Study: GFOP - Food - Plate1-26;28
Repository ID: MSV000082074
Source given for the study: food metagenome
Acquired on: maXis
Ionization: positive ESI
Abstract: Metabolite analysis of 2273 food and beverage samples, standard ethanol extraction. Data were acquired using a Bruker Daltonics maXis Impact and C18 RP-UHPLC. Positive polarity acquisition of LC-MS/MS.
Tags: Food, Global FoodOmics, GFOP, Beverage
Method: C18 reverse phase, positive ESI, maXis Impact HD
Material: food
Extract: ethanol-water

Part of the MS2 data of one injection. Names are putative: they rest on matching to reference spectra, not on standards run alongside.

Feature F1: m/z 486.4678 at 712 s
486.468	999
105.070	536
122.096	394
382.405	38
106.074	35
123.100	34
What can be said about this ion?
Likely formula C33H59NO ([M+H]+, ion C33H60NO+).
Candidates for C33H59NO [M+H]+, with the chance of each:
0.14 CCCCCCCCCCCCCCCCCCCCCCCCC(=O)NCCc1ccccc1 (in silico)
0.86 something else
Annotated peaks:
105.070 C8H9+
122.096 C8H12N+
382.405 C25H52NO+ (C8H8 lost)
486.468 precursor

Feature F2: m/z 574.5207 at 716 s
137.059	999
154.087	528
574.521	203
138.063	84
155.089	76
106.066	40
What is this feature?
Level 2: C37H67NO3 | [M+H]+ | CCCCCCCCCCCCCCCCCCCCCCCCCCCCC(=O)NCCc1ccc(O)c(O)c1 Chain isomers are possible.
Annotated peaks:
106.066 C7H8N+
137.059 C8H9O2+
154.087 C8H12NO2+
574.521 precursor

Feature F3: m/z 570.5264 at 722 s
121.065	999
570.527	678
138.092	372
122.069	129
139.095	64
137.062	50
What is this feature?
Composition C38H68NO2+; not identified further. Class: Phenols.
Annotated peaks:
121.065 C8H9O+
138.092 C8H12NO+
570.527 precursor

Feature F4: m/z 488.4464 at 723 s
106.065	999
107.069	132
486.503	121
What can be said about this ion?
Composition C32H58NO2+; not identified further.
Annotated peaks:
106.065 C7H8N+

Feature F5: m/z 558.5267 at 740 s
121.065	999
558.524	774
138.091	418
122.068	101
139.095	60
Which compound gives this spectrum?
Composition C37H68NO2+; not identified further. Class: Phenols.
Annotated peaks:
121.065 C8H9O+
138.091 C8H12NO+
558.524 precursor

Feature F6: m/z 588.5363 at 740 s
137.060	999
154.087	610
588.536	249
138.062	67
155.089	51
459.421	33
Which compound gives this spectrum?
C38H69NO3, [M+H]+, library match (level 2). SMILES CCCCCCCCCCCCCCCCCCCCCCCCCCCCCC(=O)NCCc1ccc(O)c(O)c1 The spectrum does not place double bonds or branches.
Annotated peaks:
137.060 C8H9O2+
154.087 C8H12NO2+
588.536 precursor

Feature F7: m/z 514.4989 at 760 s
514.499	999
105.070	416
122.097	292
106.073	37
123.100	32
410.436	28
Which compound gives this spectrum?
Formula only (level 4): C35H63NO, [M+H]+.
Annotated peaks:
105.070 C8H9+
122.097 C8H12N+
410.436 C27H56NO+ (C8H8 lost)
514.499 precursor

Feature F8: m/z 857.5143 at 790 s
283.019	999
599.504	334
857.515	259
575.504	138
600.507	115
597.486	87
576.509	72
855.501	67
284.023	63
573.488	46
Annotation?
[M+Na]+ of PI 34:2, C43H79O13P.
Annotated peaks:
283.019 C6H13NaO9P+
857.515 precursor
